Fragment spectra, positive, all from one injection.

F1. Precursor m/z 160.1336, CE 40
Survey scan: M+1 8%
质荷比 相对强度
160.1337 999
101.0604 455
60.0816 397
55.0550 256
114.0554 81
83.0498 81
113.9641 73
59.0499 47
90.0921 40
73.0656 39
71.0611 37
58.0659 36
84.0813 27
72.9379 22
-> Composition C8H18NO2+; not identified further. Observed at 77 s.
Peaks:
  55.0550 = C4H7+
  58.0659 = C3H8N+
  59.0499 = C3H7O+
  60.0816 = C3H10N+
  73.0656 = C4H9O+ (loss of C4H9NO)
  83.0498 = C5H7O+ (loss of C3H11NO)
  84.0813 = C5H10N+ (loss of C3H8O2)
  90.0921 = C4H12NO+ (loss of C4H6O)
  101.0604 = C5H9O2+ (loss of C3H9N)
  160.1337 = C8H18NO2+ (precursor)

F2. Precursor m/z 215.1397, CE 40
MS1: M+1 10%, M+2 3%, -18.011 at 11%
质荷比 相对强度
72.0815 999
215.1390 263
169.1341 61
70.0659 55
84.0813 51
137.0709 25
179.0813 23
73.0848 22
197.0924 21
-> Ion C10H19N2O3+, likely [M+H]+ of C10H18N2O3; structure open. Class: Carboxylic acids and derivatives. Observed at 78 s.
Peaks:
  70.0659 = C4H8N+
  72.0815 = C4H10N+
  84.0813 = C5H10N+
  169.1341 = C9H17N2O+ (loss of CH2O2)
  215.1390 = C10H19N2O3+ (precursor)
Possible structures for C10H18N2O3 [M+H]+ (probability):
  6% 1-[2-(propylamino)acetyl]pyrrolidine-2-carboxylic acid, CCCNCC(=O)N1CCCC1C(=O)O
  5% Valylproline, CC(C)C(N)C(=O)N1CCCC1C(=O)O
  4% 1-[2-(propan-2-ylamino)acetyl]pyrrolidine-2-carboxylic acid, CC(C)NCC(=O)N1CCCC1C(=O)O
  85% other

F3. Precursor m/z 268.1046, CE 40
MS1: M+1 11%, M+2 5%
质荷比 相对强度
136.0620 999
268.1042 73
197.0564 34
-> Ion C10H14N5O4+, likely [M+H]+ of C10H13N5O4; structure open. Observed at 82 s.
Peaks:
  136.0620 = C5H6N5+
  268.1042 = C10H14N5O4+ (precursor)
Possible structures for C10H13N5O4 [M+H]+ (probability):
  32% Adenosine, Nc1ncnc2c1ncn2C1OC(CO)C(O)C1O
  5% 2-(6-aminopurin-9-yl)-5-methoxyoxolane-3,4-diol, COC1OC(n2cnc3c(N)ncnc32)C(O)C1O
  3% 2-(hydroxymethyl)-5-(2-imino-1H-purin-9-yl)oxolane-3,4-diol, N=c1nc2c(c[nH]1)ncn2C1OC(CO)C(O)C1O
  60% other

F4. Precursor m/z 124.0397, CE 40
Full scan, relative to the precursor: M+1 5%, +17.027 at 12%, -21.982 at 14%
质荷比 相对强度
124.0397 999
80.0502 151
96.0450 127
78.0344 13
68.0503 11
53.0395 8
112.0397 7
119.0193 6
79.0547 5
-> Putatively nicotinic acid (C6H5NO2, [M+H]+): c1cncc(C(=O)O)c1 The spectrum does not separate it from Isonicotinic acid (O=C(O)c1ccncc1). Compound class: Organoheterocyclic compounds / Pyridines and derivatives. Observed at 81 s.
Peaks:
  53.0395 = C4H5+ (loss of C2HNO2)
  68.0503 = C4H6N+ (loss of C2O2)
  78.0344 = C5H4N+ (loss of CH2O2)
  80.0502 = C5H6N+ (loss of CO2)
  96.0450 = C5H6NO+ (loss of CO)
  124.0397 = C6H6NO2+ (precursor)

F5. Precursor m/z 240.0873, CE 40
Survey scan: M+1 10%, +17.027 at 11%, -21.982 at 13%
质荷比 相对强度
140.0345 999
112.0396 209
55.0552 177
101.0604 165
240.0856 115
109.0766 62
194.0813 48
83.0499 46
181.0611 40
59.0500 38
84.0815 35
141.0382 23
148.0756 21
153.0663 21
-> Ion C11H14NO5+, likely [M+H]+ of C11H13NO5; structure open. Class: Pyridines and derivatives. Observed at 78 s.
Peaks:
  55.0552 = C4H7+
  83.0499 = C5H7O+
  101.0604 = C5H9O2+
  112.0396 = C5H6NO2+
  140.0345 = C6H6NO3+
  194.0813 = C10H12NO3+ (loss of CH2O2)
  240.0856 = C11H14NO5+ (precursor)

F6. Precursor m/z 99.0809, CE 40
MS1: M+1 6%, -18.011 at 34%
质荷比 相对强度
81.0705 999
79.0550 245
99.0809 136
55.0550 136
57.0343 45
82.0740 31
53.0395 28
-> Ion C6H11O+, likely [M+H]+ of C6H10O; structure open. Observed at 74 s.
Peaks:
  55.0550 = C4H7+ (loss of C2H4O)
  57.0343 = C3H5O+ (loss of C3H6)
  81.0705 = C6H9+ (loss of H2O)
  99.0809 = C6H11O+ (precursor)
Possible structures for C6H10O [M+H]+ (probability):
  18% Cyclohexanone, O=C1CCCCC1
  8% 3-methylcyclopentanone, CC1CCC(=O)C1
  7% 4-hexen-3-one, CC=CC(=O)CC
  67% other

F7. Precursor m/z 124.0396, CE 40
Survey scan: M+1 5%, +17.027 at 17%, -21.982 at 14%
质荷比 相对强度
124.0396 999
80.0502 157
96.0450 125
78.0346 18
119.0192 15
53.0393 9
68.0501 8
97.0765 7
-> nicotinic acid, C6H5NO2, [M+H]+, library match (level 2). SMILES c1(C(=O)O)cccnc1 The isomer Isonicotinic acid (O=C(O)c1ccncc1) fits about as well. Observed at 75 s.
Peaks:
  53.0393 = C4H5+ (loss of C2HNO2)
  68.0501 = C4H6N+ (loss of C2O2)
  78.0346 = C5H4N+ (loss of CH2O2)
  80.0502 = C5H6N+ (loss of CO2)
  96.0450 = C5H6NO+ (loss of CO)
  124.0396 = C6H6NO2+ (precursor)

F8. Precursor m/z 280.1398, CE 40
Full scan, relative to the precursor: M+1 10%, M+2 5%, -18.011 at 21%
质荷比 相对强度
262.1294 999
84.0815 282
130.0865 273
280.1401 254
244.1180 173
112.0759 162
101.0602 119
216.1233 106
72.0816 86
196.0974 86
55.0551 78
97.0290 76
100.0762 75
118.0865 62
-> Ion C11H22NO7+, likely [M+H]+ of C11H21NO7; structure open. Class: Carboxylic acids and derivatives. Observed at 75 s.
Peaks:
  55.0551 = C4H7+
  72.0816 = C4H10N+
  84.0815 = C5H10N+
  97.0290 = C5H5O2+
  100.0762 = C5H10NO+
  101.0602 = C5H9O2+
  112.0759 = C6H10NO+
  118.0865 = C5H12NO2+
  130.0865 = C6H12NO2+
  196.0974 = C10H14NO3+ (loss of CH8O4)
  216.1233 = C10H18NO4+ (loss of CH2O2 + H2O)
  244.1180 = C11H18NO5+ (loss of 2 H2O)
  262.1294 = C11H20NO6+ (loss of H2O)
  280.1401 = C11H22NO7+ (precursor)
Possible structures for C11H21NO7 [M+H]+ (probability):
  14% CC(C)C(NCC(=O)C(O)C(O)C(O)CO)C(=O)O
  11% N-(1-Deoxy-1-fructosyl)valine, CC(C)C(NCC1(O)OC(CO)C(O)C1O)C(=O)O
  9% N-(1-deoxy-fructopyranos-1-yl)-valine betaine, CC(C)C(NCC1(O)OCC(O)C(O)C1O)C(=O)O
  66% other

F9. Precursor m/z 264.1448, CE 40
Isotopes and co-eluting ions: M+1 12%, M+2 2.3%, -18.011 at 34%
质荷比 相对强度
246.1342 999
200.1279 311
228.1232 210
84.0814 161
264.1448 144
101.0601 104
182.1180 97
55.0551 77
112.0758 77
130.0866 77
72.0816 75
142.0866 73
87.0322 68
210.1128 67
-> Ion C11H22NO6+, likely [M+H]+ of C11H21NO6; structure open. Observed at 77 s.
Peaks:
  55.0551 = C4H7+
  72.0816 = C4H10N+
  84.0814 = C5H10N+
  101.0601 = C5H9O2+
  112.0758 = C6H10NO+
  130.0866 = C6H12NO2+
  142.0866 = C7H12NO2+
  182.1180 = C10H16NO2+ (loss of CH6O4)
  210.1128 = C11H16NO3+ (loss of 3 H2O)
  228.1232 = C11H18NO4+ (loss of 2 H2O)
  246.1342 = C11H20NO5+ (loss of H2O)
  264.1448 = C11H22NO6+ (precursor)

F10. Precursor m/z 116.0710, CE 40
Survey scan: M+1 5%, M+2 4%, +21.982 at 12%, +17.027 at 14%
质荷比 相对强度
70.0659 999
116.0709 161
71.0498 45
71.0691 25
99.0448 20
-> Composition C5H10NO2+; not identified further. May be an in-source fragment. Observed at 79 s.
Peaks:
  70.0659 = C4H8N+ (loss of CH2O2)
  71.0498 = C4H7O+ (loss of CH3NO)
  116.0709 = C5H10NO2+ (precursor)

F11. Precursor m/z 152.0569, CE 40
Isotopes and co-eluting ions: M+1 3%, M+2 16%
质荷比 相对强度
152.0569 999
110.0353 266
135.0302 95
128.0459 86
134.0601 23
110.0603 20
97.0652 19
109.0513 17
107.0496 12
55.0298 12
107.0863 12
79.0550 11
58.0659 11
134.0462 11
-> Composition C5H6N5O+; not identified further. Class: Imidazopyrimidines. Observed at 80 s.
Peaks:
  55.0298 = C2H3N2+ (loss of C3H3N3O)
  109.0513 = C4H5N4+ (loss of HNCO)
  110.0353 = C4H4N3O+ (loss of CH2N2)
  134.0462 = C5H4N5+ (loss of H2O)
  135.0302 = C5H3N4O+ (loss of NH3)
  152.0569 = C5H6N5O+ (precursor)

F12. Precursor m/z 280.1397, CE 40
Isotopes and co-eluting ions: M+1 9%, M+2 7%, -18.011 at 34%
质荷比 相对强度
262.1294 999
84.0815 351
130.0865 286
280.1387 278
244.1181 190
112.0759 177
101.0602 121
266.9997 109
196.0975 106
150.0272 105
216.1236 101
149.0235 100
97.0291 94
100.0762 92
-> Ion C11H22NO7+, likely [M+H]+ of C11H21NO7; structure open. Class: Carboxylic acids and derivatives. Observed at 81 s.
Peaks:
  84.0815 = C5H10N+
  97.0291 = C5H5O2+
  100.0762 = C5H10NO+
  101.0602 = C5H9O2+
  112.0759 = C6H10NO+
  130.0865 = C6H12NO2+
  149.0235 = C8H5O3+
  196.0975 = C10H14NO3+ (loss of CH8O4)
  216.1236 = C10H18NO4+ (loss of CH2O2 + H2O)
  244.1181 = C11H18NO5+ (loss of 2 H2O)
  262.1294 = C11H20NO6+ (loss of H2O)
  280.1387 = C11H22NO7+ (precursor)
Possible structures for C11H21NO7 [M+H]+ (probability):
  14% CC(C)C(NCC(=O)C(O)C(O)C(O)CO)C(=O)O
  11% N-(1-Deoxy-1-fructosyl)valine, CC(C)C(NCC1(O)OC(CO)C(O)C1O)C(=O)O
  9% N-(1-deoxy-fructopyranos-1-yl)-valine betaine, CC(C)C(NCC1(O)OCC(O)C(O)C1O)C(=O)O
  66% other

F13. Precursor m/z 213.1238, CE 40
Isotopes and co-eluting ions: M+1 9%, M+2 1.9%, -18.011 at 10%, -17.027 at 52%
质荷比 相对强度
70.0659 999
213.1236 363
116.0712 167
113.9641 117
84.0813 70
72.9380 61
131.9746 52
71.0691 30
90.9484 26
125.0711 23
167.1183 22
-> Composition C10H17N2O3+; not identified further. Observed at 80 s.
Peaks:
  70.0659 = C4H8N+
  84.0813 = C5H10N+
  116.0712 = C5H10NO2+ (loss of C5H7NO)
  213.1236 = C10H17N2O3+ (precursor)

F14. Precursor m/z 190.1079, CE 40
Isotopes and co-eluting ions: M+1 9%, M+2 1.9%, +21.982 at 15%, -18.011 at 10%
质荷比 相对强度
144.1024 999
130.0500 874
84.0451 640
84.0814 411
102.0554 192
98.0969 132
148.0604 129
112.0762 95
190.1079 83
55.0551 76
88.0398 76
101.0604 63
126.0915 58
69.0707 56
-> Composition C8H16NO4+; not identified further. Observed at 77 s.
Peaks:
  55.0551 = C4H7+
  69.0707 = C5H9+
  84.0451 = C4H6NO+
  84.0814 = C5H10N+
  88.0398 = C3H6NO2+
  98.0969 = C6H12N+ (loss of C2H4O4)
  101.0604 = C5H9O2+ (loss of C3H7NO2)
  102.0554 = C4H8NO2+ (loss of C4H8O2)
  112.0762 = C6H10NO+ (loss of C2H6O3)
  126.0915 = C7H12NO+ (loss of CH2O2 + H2O)
  130.0500 = C5H8NO3+ (loss of C3H8O)
  144.1024 = C7H14NO2+ (loss of CH2O2)
  148.0604 = C5H10NO4+ (loss of C3H6)
  190.1079 = C8H16NO4+ (precursor)

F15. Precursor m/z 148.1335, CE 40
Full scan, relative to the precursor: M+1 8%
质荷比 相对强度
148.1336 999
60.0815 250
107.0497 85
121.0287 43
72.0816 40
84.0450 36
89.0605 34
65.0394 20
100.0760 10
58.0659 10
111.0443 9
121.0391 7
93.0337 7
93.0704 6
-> Composition C7H18NO2+; not identified further. Observed at 79 s.
Peaks:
  60.0815 = C3H10N+ (loss of C4H8O2)
  65.0394 = C5H5+ (loss of C2H13NO2)
  72.0816 = C4H10N+ (loss of C3H8O2)
  148.1336 = C7H18NO2+ (precursor)
Possible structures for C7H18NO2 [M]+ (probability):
  17% 2-(2-hydroxyethoxy)ethyl-trimethylazanium, C[N+](C)(C)CCOCCO
  11% CC(O)C(O)C[N+](C)(C)C (in silico)
  7% 2,4-dihydroxybutyl(trimethyl)azanium, C[N+](C)(C)CC(O)CCO
  3% 1,3-dihydroxybutan-2-yl(trimethyl)azanium, CC(O)C(CO)[N+](C)(C)C
  62% other

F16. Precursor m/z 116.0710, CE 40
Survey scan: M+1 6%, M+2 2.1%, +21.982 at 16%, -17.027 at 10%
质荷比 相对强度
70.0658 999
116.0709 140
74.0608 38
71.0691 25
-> Composition C5H10NO2+; not identified further. Class: Carboxylic acids and derivatives. May be an in-source fragment. Observed at 72 s.
Peaks:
  70.0658 = C4H8N+ (loss of CH2O2)
  116.0709 = C5H10NO2+ (precursor)

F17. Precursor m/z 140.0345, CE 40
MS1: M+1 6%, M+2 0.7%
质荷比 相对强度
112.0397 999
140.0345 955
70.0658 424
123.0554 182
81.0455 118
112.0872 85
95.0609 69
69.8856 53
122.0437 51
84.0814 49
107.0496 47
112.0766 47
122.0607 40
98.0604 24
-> Ion C6H6NO3+, likely [M+H]+ of C6H5NO3; structure open. Observed at 77 s.
Peaks:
  112.0397 = C5H6NO2+ (loss of CO)
  140.0345 = C6H6NO3+ (precursor)

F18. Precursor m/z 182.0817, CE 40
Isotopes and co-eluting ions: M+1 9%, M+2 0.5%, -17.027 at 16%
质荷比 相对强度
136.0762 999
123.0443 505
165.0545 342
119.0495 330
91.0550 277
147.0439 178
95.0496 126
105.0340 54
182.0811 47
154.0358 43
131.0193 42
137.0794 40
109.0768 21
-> Composition C9H12NO3+; not identified further. Class: Carboxylic acids and derivatives. Observed at 79 s.
Peaks:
  91.0550 = C7H7+ (loss of C2H5NO3)
  95.0496 = C6H7O+ (loss of C3H5NO2)
  105.0340 = C7H5O+ (loss of C2H7NO2)
  119.0495 = C8H7O+ (loss of CH5NO2)
  123.0443 = C7H7O2+ (loss of C2H5NO)
  136.0762 = C8H10NO+ (loss of CH2O2)
  147.0439 = C9H7O2+ (loss of H2O + NH3)
  165.0545 = C9H9O3+ (loss of NH3)
  182.0811 = C9H12NO3+ (precursor)

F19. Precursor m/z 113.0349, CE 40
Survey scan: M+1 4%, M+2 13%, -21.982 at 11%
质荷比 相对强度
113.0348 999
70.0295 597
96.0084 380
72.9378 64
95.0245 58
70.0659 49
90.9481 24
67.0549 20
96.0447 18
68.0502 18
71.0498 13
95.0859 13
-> [M+H]+ of Uracil (C4H4N2O2); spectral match. O=c1cc[nH]c(=O)[nH]1. Compound class: Diazines. Observed at 80 s.
Peaks:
  70.0295 = C3H4NO+ (loss of HNCO)
  95.0245 = C4H3N2O+ (loss of H2O)
  96.0084 = C4H2NO2+ (loss of NH3)
  113.0348 = C4H5N2O2+ (precursor)

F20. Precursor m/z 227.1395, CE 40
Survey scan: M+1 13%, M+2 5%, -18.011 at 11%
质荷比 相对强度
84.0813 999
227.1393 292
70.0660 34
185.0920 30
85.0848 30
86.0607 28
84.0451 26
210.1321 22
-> Ion C11H19N2O3+, likely [M+H]+ of C11H18N2O3; structure open. Class: Carboxylic acids and derivatives. Observed at 81 s.
Peaks:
  84.0813 = C5H10N+
  227.1393 = C11H19N2O3+ (precursor)
Possible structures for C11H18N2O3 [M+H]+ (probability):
  45% 1-(piperidine-2-carbonyl)pyrrolidine-2-carboxylic acid, O=C(O)C1CCCN1C(=O)C1CCCCN1
  4% CC1CCNC1C(=O)N1CCCC1C(=O)O
  51% other

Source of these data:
Organism: Mus musculus
Acquired on: ABI Sciex 5600 TripleTOF
Treatment: ovariectomy plus saline injection
Material: Feces
This injection: chromatography: Reversed phase; ACQUITY UPLC BEH C18 (100 x 2.1mm,1.7um); sample source: feces
Dataset: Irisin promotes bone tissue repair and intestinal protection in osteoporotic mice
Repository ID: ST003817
